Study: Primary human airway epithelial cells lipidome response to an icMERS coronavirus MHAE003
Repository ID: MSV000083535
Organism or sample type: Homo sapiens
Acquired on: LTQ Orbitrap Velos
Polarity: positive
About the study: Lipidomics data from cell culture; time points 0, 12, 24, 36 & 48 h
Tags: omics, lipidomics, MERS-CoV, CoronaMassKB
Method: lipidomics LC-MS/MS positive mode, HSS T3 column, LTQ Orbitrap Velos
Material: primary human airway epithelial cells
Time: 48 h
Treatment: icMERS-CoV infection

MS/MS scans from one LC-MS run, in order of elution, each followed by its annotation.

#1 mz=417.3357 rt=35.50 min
strong (>30%): 132.1384 149.0598 [C9H9O2+] 189.0910 [C12H13O2+] 193.0859 [C11H13O3+] 203.1067 [C13H15O2+] 203.1430 [C14H19O+] 207.1016 [C12H15O3+] 217.1223 [C14H17O2+] 231.1380 [C15H19O2+] 245.1537 [C16H21O2+] 273.1850 [C18H25O2+] 399.3259 [C27H43O2+ loss of H2O]
medium (5-30%): 97.1013 [C7H13+] 109.1014 [C8H13+] 111.1170 [C8H15+] 135.0805 [C9H11O+] 179.0703 [C10H11O3+] 189.1275 [C13H17O+] 191.1066 [C12H15O2+] 217.1588 [C15H21O+] 221.1172 [C13H17O3+] 229.1586 [C16H21O+] 235.1327 [C14H19O3+] 249.1484 [C15H21O3+] 259.1694 [C17H23O2+] 286.3106 287.2007 [C19H27O2+] 315.2324 [C21H31O2+]
Identity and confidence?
Composition C27H45O3+; not identified further.

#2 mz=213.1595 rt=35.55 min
strong (>30%): 98.0966 [C6H12N+] 112.1122 [C7H14N+] 153.1387 [C9H17N2+ loss of C2H4O2] 213.1595 [C11H21N2O2+ (precursor)]
medium (5-30%): 96.0809 [C6H10N+] 138.1277 [C9H16N+ loss of C2H5NO2]
weak (<5%): 95.0857 97.0887 99.0806 100.1120 113.1075 113.1200 114.0915 141.1273 154.1224 155.1543 156.1018 156.1380 171.1492 196.1695
Annotation?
C11H21N2O2+; most likely C11H20N2O2 as [M+H]+. No structure assigned.

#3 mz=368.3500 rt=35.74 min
strong (>30%): 298.3105 [C19H40NO+ loss of C4H6O] 368.3531 [C23H46NO2+ (precursor)]
medium (5-30%): 282.3156 [C19H40N+ loss of C4H6O2] 310.3105 [C20H40NO+ loss of C3H6O] 340.3572 [C22H46NO+ loss of CO] 350.3409 [C23H44NO+ loss of H2O]
weak (<5%): 95.0856 97.1011 [C7H13+] 102.0907 109.1013 110.1047 111.1166 112.0756 123.1168 130.0863 [C6H12NO2+] 132.1384 137.1327 270.3166 280.2991 308.3361 323.3285
Best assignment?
Composition C23H46NO2+; not identified further.

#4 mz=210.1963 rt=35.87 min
strong (>30%): 138.1277 [C9H16N+ loss of C3H8N2] 153.1386 [C9H17N2+ loss of C3H7N]
medium (5-30%): 98.0965 [C6H12N+] 113.1074 [C6H13N2+ loss of C6H11N] 193.1696 [C12H21N2+ loss of NH3] 210.1963 [C12H24N3+ (precursor)]
weak (<5%): 96.0809 106.8995 148.1106 150.0917 153.1073 165.8090 168.1379 192.1386
What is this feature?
C12H24N3+; most likely C12H23N3 as [M+H]+. No structure assigned.

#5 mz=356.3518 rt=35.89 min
strong (>30%): 300.3262 [C19H42NO+ loss of C3H4O] 338.3419 [C22H44NO+ loss of H2O] 356.3536 [C22H46NO2+ (precursor)]
medium (5-30%): 310.3469 [C21H44N+ loss of CH2O2] 328.3576 [C21H46NO+ loss of CO]
weak (<5%): 100.0759 [C5H10NO+] 184.2059 212.2369 282.3155 [C19H40N+ loss of C3H6O2] 295.2997 296.3313 [C20H42N+ loss of C2H4O2] 308.3317 314.3049 326.3420 [C21H44NO+ loss of CH2O]
What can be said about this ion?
C22H46NO2+; most likely C22H45NO2 as [M+H]+. No structure assigned.
